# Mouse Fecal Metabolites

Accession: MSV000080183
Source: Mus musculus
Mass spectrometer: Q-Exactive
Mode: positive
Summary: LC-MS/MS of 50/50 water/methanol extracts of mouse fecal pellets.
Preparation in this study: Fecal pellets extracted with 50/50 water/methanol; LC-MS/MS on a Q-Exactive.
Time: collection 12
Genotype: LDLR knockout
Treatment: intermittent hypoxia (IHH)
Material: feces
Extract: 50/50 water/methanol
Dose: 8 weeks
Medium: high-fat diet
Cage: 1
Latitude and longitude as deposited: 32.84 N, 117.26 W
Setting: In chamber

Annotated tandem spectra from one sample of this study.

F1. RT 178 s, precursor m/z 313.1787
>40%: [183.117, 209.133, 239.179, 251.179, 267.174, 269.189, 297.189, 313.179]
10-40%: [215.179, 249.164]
Composition C20H25O3+; not identified further. (p = 1.00).
Fragment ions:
- 183.117 C14H15+
- 209.133 C16H17+
- 215.179 C16H23+
- 239.179 C18H23+
- 249.164 C19H21+
- 251.179 C19H23+
- 267.174 C19H23O+
- 269.189 C19H25O+
- 313.179 precursor

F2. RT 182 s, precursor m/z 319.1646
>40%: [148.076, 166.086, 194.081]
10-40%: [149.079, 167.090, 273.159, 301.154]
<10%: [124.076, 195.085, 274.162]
Composition C17H23N2O4+; not identified further. (p = 1.00).
Fragment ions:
- 124.076 C7H10NO+
- 148.076 C9H10NO+
- 166.086 C9H12NO2+
- 194.081 C10H12NO3+
- 273.159 C16H21N2O2+
- 301.154 C17H21N2O3+

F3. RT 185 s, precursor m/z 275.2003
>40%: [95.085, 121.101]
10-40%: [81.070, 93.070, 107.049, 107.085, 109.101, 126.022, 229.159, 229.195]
Composition C18H27O2+; not identified further. (p = 1.00).
Fragment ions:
- 81.070 C6H9+
- 93.070 C7H9+
- 95.085 C7H11+
- 107.049 C7H7O+
- 107.085 C8H11+
- 109.101 C8H13+
- 121.101 C9H13+
- 229.159 C16H21O+
- 229.195 C17H25+

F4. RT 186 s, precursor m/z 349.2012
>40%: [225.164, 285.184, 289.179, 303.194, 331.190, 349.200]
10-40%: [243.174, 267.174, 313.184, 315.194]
Composition C20H29O5+; not identified further. (p = 1.00).
Fragment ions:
- 225.164 C17H21+
- 243.174 C17H23O+
- 267.174 C19H23O+
- 285.184 C19H25O2+
- 289.179 C18H25O3+
- 303.194 C19H27O3+
- 331.190 C20H27O4+
- 349.200 precursor

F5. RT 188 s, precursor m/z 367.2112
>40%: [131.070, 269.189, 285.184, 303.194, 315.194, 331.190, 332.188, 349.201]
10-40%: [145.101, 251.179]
Ion C20H31O6+; neutral C20H30O6, RDBE 6; structure open.
Fragment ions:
- 131.070 C6H11O3+
- 145.101 C11H13+
- 251.179 C19H23+
- 269.189 C19H25O+
- 285.184 C19H25O2+
- 303.194 C19H27O3+
- 331.190 C20H27O4+
- 349.201 C20H29O5+

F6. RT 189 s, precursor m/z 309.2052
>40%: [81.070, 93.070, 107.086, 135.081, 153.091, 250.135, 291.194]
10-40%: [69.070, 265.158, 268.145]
Composition C18H29O4+; not identified further. (p = 0.93).
Fragment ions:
- 69.070 C5H9+
- 81.070 C6H9+
- 93.070 C7H9+
- 107.086 C8H11+
- 135.081 C9H11O+
- 153.091 C9H13O2+
- 291.194 C18H27O3+

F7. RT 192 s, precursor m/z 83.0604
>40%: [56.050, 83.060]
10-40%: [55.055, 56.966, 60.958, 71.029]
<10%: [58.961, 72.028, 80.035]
Likely formula C4H6N2 ([M+H]+, ion C4H7N2+). (p = 0.94).
Ranked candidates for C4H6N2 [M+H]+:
- Fomepizole, Cc1cn[nH]c1 (48%)
- 4-methylimidazole, Cc1cnc[nH]1 (6%)
- not listed (46%)
Fragment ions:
- 56.050 C3H6N+
- 83.060 precursor

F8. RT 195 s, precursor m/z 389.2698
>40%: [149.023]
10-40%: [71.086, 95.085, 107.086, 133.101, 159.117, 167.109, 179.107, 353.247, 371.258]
Composition C24H37O4+; not identified further. Likely class: Steroids and steroid derivatives. (p = 1.00).
Fragment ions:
- 71.086 C5H11+
- 95.085 C7H11+
- 107.086 C8H11+
- 133.101 C10H13+
- 149.023 C8H5O3+
- 159.117 C12H15+
- 179.107 C11H15O2+
- 353.247 C24H33O2+
- 371.258 C24H35O3+

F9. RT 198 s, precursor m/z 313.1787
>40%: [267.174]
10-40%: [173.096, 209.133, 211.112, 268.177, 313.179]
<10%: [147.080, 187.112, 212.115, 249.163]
Composition C20H25O3+; not identified further. (p = 1.00).
Fragment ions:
- 147.080 C10H11O+
- 173.096 C12H13O+
- 187.112 C13H15O+
- 209.133 C16H17+
- 211.112 C15H15O+
- 249.163 C19H21+
- 267.174 C19H23O+
- 313.179 precursor

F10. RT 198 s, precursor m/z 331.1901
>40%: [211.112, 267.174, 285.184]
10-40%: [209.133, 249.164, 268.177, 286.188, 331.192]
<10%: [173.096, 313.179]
Composition C20H27O4+; not identified further. (p = 1.00).
Fragment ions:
- 173.096 C12H13O+
- 209.133 C16H17+
- 211.112 C15H15O+
- 249.164 C19H21+
- 267.174 C19H23O+
- 285.184 C19H25O2+
- 313.179 C20H25O3+
- 331.192 precursor

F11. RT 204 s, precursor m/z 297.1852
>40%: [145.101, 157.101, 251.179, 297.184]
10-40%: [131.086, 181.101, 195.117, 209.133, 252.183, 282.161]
Composition C20H25O2+; not identified further. (p = 1.00).
Ranked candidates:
- CC(C)(O)c1ccc2c(c1)C(O)CC1C(C)(C(=O)O)CCCC21C as [M+H-2H2O]+ (19%)
- C=C(C)c1ccc2c(c1)C=CC1C(C)(C(=O)O)CCCC21C as [M+H]+ (5%)
- not listed (76%)
Fragment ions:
- 131.086 C10H11+
- 145.101 C11H13+
- 157.101 C12H13+
- 181.101 C14H13+
- 195.117 C15H15+
- 209.133 C16H17+
- 251.179 C19H23+
- 282.161 C19H22O2+•
- 297.184 precursor

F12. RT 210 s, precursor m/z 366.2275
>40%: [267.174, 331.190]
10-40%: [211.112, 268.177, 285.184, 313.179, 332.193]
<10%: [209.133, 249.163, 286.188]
Likely formula C20H28O5 ([M+NH4]+, ion C20H32NO5+). (p = 0.95).
Fragment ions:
- 249.163 C19H21+
- 267.174 C19H23O+
- 285.184 C19H25O2+
- 313.179 C20H25O3+
- 331.190 C20H27O4+

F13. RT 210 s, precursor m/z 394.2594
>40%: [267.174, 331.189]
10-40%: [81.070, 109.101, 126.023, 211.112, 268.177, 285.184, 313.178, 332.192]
Composition C22H36NO5+; not identified further. (p = 0.99).
Fragment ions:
- 81.070 C6H9+
- 109.101 C8H13+
- 211.112 C15H15O+
- 267.174 C19H23O+
- 285.184 C19H25O2+
- 313.178 C20H25O3+
- 331.189 C20H27O4+

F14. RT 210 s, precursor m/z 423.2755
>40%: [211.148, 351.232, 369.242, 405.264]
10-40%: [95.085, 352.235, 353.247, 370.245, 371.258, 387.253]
Likely formula C24H38O6 ([M+H]+, ion C24H39O6+). (p = 0.97).
Ranked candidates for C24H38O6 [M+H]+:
- CC(CCC(=O)O)C1CCC2C3C(O)CC4CC(O)CCC4(C)C3C(=O)C(O)C12C (23%)
- CC(CCC(=O)O)C1CCC2C3C(=O)C(O)C4CC(O)CCC4(C)C3CC(O)C12C (14%)
- CC(CCC(=O)O)C1CCC2C3C(O)CC4CC(O)CCC4(C)C3(O)CC(=O)C12C (4%)
- not listed (59%)
Fragment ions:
- 95.085 C7H11+
- 211.148 C16H19+
- 351.232 C24H31O2+
- 369.242 C24H33O3+
- 387.253 C24H35O4+
- 405.264 C24H37O5+

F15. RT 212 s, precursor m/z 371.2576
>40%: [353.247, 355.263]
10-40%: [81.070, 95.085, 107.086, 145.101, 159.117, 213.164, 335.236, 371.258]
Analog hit: cholic acid | CC(CCC(=O)O)C1CCC2C3C(O)CC4CC(O)CCC4(C)C3CC(O)C12C | [M+H-2H2O]+ | delta -2.0157 | -H2. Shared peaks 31, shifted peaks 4. Ion formula C24H35O3+. Treat the relationship as a lead only. Possibly an in-source product of F14.
Fragment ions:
- 81.070 C6H9+
- 95.085 C7H11+
- 107.086 C8H11+
- 145.101 C11H13+
- 159.117 C12H15+
- 213.164 C16H21+
- 335.236 C24H31O+
- 353.247 C24H33O2+
- 371.258 precursor

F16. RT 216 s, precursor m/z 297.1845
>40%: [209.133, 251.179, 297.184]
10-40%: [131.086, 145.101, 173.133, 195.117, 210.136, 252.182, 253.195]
Likely formula C20H24O2 ([M+H]+, ion C20H25O2+). (p = 0.92).
Ranked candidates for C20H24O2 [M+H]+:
- CC(C)c1ccc2c(c1)CCC1C3=C(CCC21C)C(=O)OC3 (44%)
- not listed (56%)
Fragment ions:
- 131.086 C10H11+
- 145.101 C11H13+
- 173.133 C13H17+
- 195.117 C15H15+
- 209.133 C16H17+
- 251.179 C19H23+
- 253.195 C19H25+
- 297.184 precursor

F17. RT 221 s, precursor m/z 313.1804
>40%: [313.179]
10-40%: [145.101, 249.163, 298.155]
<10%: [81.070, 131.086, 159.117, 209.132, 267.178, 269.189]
Composition C20H25O3+; not identified further. (p = 1.00).
Fragment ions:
- 81.070 C6H9+
- 131.086 C10H11+
- 145.101 C11H13+
- 159.117 C12H15+
- 209.132 C16H17+
- 249.163 C19H21+
- 269.189 C19H25O+
- 298.155 C19H22O3+•
- 313.179 precursor

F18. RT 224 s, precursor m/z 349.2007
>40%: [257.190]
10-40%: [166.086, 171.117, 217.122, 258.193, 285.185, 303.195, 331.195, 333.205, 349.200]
Likely formula C20H28O5 ([M+H]+, ion C20H29O5+). (p = 0.93).
Ranked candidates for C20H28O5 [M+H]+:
- Gibberellin A53, C=C1CC23CC1(O)CCC2C1(C)CCCC(C)(C(=O)O)C1C3C(=O)O (6%)
- Gibberellin A14, C=C1CC23CC1CCC2C1(C)CCC(O)C(C)(C(=O)O)C1C3C(=O)O (5%)
- not listed (89%)
Fragment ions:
- 171.117 C13H15+
- 217.122 C14H17O2+
- 257.190 C18H25O+
- 285.185 C19H25O2+
- 303.195 C19H27O3+
- 349.200 precursor

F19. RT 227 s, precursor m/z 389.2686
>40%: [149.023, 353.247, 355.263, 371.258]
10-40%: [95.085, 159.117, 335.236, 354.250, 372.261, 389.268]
Composition C24H37O4+; not identified further. (p = 1.00).
Fragment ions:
- 95.085 C7H11+
- 149.023 C8H5O3+
- 159.117 C12H15+
- 335.236 C24H31O+
- 353.247 C24H33O2+
- 371.258 C24H35O3+
- 389.268 precursor

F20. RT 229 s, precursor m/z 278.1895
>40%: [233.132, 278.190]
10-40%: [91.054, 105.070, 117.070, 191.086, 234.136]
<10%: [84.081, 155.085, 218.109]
C20H23N, seen as [M+H]+. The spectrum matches Amitriptyline, CN(C)CCC=C1c2ccccc2CCc2ccccc21 (MSI level 2).
Fragment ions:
- 84.081 C5H10N+
- 91.054 C7H7+ benzyl/tropylium
- 105.070 C8H9+
- 117.070 C9H9+
- 155.085 C12H11+
- 191.086 C15H11+
- 218.109 C17H14+•
- 233.132 C18H17+
- 278.190 precursor

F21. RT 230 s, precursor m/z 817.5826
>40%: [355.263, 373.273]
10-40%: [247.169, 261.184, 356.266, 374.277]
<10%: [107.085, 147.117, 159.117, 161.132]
Composition C48H81O10+; not identified further. (p = 1.00).
Ranked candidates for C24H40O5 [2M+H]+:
- cholic acid, CC(CCC(=O)O)C1CCC2C3C(O)CC4CC(O)CCC4(C)C3CC(O)C12C (30%)
- not listed (70%)
Fragment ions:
- 107.085 C8H11+
- 147.117 C11H15+
- 159.117 C12H15+
- 161.132 C12H17+
- 247.169 C16H23O2+
- 261.184 C17H25O2+
- 355.263 C24H35O2+
- 373.273 C24H37O3+

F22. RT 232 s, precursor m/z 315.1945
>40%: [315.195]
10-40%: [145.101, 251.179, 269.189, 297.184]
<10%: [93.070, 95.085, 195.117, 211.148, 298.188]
Composition C20H27O3+; not identified further. (p = 1.00).
Fragment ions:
- 93.070 C7H9+
- 95.085 C7H11+
- 145.101 C11H13+
- 195.117 C15H15+
- 211.148 C16H19+
- 251.179 C19H23+
- 269.189 C19H25O+
- 297.184 C20H25O2+
- 315.195 precursor

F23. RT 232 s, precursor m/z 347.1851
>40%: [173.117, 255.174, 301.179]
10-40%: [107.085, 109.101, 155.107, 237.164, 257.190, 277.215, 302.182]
Likely formula C20H26O5 ([M+H]+, ion C20H27O5+). (p = 0.94).
Fragment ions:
- 107.085 C8H11+
- 109.101 C8H13+
- 155.107 C9H15O2+
- 173.117 C9H17O3+
- 237.164 C18H21+
- 255.174 C18H23O+
- 257.190 C18H25O+
- 301.179 C19H25O3+

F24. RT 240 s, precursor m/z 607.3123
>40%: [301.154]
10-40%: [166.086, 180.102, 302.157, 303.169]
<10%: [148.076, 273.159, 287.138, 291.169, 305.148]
Likely formula C33H42N4O7 ([M+H]+, ion C33H43N4O7+). Likely class: Tetrapyrroles and derivatives. (p = 0.94).
Fragment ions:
- 148.076 C9H10NO+
- 166.086 C9H12NO2+
- 180.102 C10H14NO2+
- 273.159 C16H21N2O2+
- 287.138 C16H19N2O3+
- 291.169 C16H23N2O3+
- 301.154 C17H21N2O3+
- 305.148 C16H21N2O4+

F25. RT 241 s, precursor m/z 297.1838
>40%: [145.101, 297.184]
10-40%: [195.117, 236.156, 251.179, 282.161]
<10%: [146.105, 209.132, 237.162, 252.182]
Composition C20H25O2+; not identified further. (p = 1.00).
Fragment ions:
- 145.101 C11H13+
- 195.117 C15H15+
- 209.132 C16H17+
- 236.156 C18H20+•
- 251.179 C19H23+
- 282.161 C19H22O2+•
- 297.184 precursor

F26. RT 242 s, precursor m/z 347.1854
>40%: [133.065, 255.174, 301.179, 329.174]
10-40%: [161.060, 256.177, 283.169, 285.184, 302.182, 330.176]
Composition C20H27O5+; not identified further. (p = 1.00).
Fragment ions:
- 133.065 C9H9O+
- 161.060 C10H9O2+
- 255.174 C18H23O+
- 283.169 C19H23O2+
- 285.184 C19H25O2+
- 301.179 C19H25O3+
- 329.174 C20H25O4+

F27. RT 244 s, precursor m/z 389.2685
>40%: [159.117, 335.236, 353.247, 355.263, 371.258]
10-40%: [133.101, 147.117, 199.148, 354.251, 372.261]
Composition C24H37O4+; not identified further. (p = 1.00).
Fragment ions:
- 133.101 C10H13+
- 147.117 C11H15+
- 159.117 C12H15+
- 199.148 C15H19+
- 335.236 C24H31O+
- 353.247 C24H33O2+
- 371.258 C24H35O3+

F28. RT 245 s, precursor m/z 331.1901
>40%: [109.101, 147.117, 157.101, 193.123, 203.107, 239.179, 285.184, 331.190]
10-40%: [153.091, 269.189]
Likely formula C20H26O4 ([M+H]+, ion C20H27O4+). (p = 0.73).
Ranked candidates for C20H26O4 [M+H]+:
- CC(C(=O)O)c1ccc2c(c1)CCC1C(C)(C(=O)O)CCCC21C (24%)
- 15-Hydroxy-7-oxodehydroabietic acid, CC(C)(O)c1ccc2c(c1)C(=O)CC1C(C)(C(=O)O)CCCC21C (5%)
- not listed (71%)
Fragment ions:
- 109.101 C8H13+
- 147.117 C11H15+
- 153.091 C9H13O2+
- 157.101 C12H13+
- 193.123 C12H17O2+
- 203.107 C13H15O2+
- 239.179 C18H23+
- 269.189 C19H25O+
- 285.184 C19H25O2+
- 331.190 precursor

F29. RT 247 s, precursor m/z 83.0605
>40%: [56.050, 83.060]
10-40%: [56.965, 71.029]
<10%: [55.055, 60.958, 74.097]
Likely formula C4H6N2 ([M+H]+, ion C4H7N2+). (p = 0.95).
Ranked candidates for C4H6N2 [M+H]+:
- Fomepizole, Cc1cn[nH]c1 (48%)
- 4-methylimidazole, Cc1cnc[nH]1 (6%)
- not listed (46%)
Fragment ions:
- 56.050 C3H6N+
- 83.060 precursor

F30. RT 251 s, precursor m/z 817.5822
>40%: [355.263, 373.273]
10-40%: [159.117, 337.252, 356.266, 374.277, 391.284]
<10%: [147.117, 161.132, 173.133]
Composition C48H81O10+; not identified further. (p = 1.00).
Ranked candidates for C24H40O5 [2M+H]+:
- Muricholic acid, CC(CCC(=O)O)C1CCC2C3C(O)C(O)C4CC(O)CCC4(C)C3CCC12C (30%)
- not listed (70%)
Fragment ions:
- 147.117 C11H15+
- 159.117 C12H15+
- 161.132 C12H17+
- 173.133 C13H17+
- 337.252 C24H33O+
- 355.263 C24H35O2+
- 373.273 C24H37O3+
- 391.284 C24H39O4+

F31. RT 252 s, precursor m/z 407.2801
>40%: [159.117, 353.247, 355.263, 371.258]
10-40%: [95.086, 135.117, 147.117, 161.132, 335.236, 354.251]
Level 3: C24H38O5 | [M+H]+ | CC(CCC(=O)O)C1CCC2C3C(=O)C(O)C4CC(O)CCC4(C)C3CCC12C or isomer The spectrum does not separate it from 3-alpha-7-beta-12-keto (CC(CCC(=O)O)C1CCC2C3C(O)CC4CC(O)CCC4(C)C3CC(=O)C12C).
Fragment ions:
- 95.086 C7H11+
- 135.117 C10H15+
- 147.117 C11H15+
- 159.117 C12H15+
- 161.132 C12H17+
- 335.236 C24H31O+
- 353.247 C24H33O2+
- 371.258 C24H35O3+

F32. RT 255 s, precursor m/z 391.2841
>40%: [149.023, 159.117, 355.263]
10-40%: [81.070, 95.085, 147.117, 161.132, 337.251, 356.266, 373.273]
Composition C24H39O4+; not identified further. (p = 1.00).
Fragment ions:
- 81.070 C6H9+
- 95.085 C7H11+
- 147.117 C11H15+
- 149.023 C8H5O3+
- 159.117 C12H15+
- 161.132 C12H17+
- 337.251 C24H33O+
- 355.263 C24H35O2+
- 373.273 C24H37O3+

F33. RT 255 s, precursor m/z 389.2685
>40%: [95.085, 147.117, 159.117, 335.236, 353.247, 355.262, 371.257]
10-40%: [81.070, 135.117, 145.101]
Composition C24H37O4+; not identified further. (p = 1.00).
Fragment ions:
- 81.070 C6H9+
- 95.085 C7H11+
- 135.117 C10H15+
- 145.101 C11H13+
- 147.117 C11H15+
- 159.117 C12H15+
- 335.236 C24H31O+
- 353.247 C24H33O2+
- 371.257 C24H35O3+

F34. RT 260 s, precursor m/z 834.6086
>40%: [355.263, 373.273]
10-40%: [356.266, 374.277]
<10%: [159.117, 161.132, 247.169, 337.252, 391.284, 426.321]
Composition C48H84NO10+; not identified further. (p = 0.95).
Fragment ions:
- 159.117 C12H15+
- 247.169 C16H23O2+
- 337.252 C24H33O+
- 355.263 C24H35O2+
- 373.273 C24H37O3+
- 391.284 C24H39O4+
- 426.321 C24H44NO5+

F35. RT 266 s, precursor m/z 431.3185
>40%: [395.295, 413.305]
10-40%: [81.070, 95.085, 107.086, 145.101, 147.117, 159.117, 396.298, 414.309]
Composition C27H43O4+; not identified further. (p = 1.00).
Fragment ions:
- 81.070 C6H9+
- 95.085 C7H11+
- 107.086 C8H11+
- 145.101 C11H13+
- 147.117 C11H15+
- 159.117 C12H15+
- 395.295 C27H39O2+
- 413.305 C27H41O3+

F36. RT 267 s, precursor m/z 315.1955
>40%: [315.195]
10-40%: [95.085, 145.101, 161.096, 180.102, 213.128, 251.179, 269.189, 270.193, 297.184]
Composition C20H27O3+; not identified further. Likely class: Prenol lipids. (p = 1.00).
Fragment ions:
- 95.085 C7H11+
- 145.101 C11H13+
- 161.096 C11H13O+
- 213.128 C15H17O+
- 251.179 C19H23+
- 269.189 C19H25O+
- 297.184 C20H25O2+
- 315.195 precursor

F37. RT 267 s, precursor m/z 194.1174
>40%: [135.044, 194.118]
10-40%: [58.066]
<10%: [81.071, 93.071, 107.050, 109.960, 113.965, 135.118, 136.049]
Composition C11H16NO2+; not identified further. (p = 1.00).
Ranked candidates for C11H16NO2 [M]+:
- (4-carboxyphenyl)methyl-trimethylazanium, C[N+](C)(C)Cc1ccc(C(=O)O)cc1 (30%)
- not listed (70%)
Fragment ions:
- 58.066 C3H8N+
- 81.071 C6H9+
- 93.071 C7H9+
- 135.044 C8H7O2+
- 194.118 precursor

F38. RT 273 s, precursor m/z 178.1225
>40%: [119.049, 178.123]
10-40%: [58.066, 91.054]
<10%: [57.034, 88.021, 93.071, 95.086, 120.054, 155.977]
Composition C11H16NO+; not identified further. (p = 1.00).
Ranked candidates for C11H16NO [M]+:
- (3-formylphenyl)methyl-trimethylazanium, C[N+](C)(C)Cc1cccc(C=O)c1 (28%)
- (2-formylphenyl)methyl-trimethylazanium, C[N+](C)(C)Cc1ccccc1C=O (27%)
- trimethyl(phenacyl)azanium, C[N+](C)(C)CC(=O)c1ccccc1 (16%)
- (4-formylphenyl)methyl-trimethylazanium, C[N+](C)(C)Cc1ccc(C=O)cc1 (4%)
- not listed (25%)
Fragment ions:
- 57.034 C3H5O+
- 58.066 C3H8N+
- 91.054 C7H7+
- 93.071 C7H9+
- 95.086 C7H11+
- 119.049 C8H7O+
- 178.123 precursor
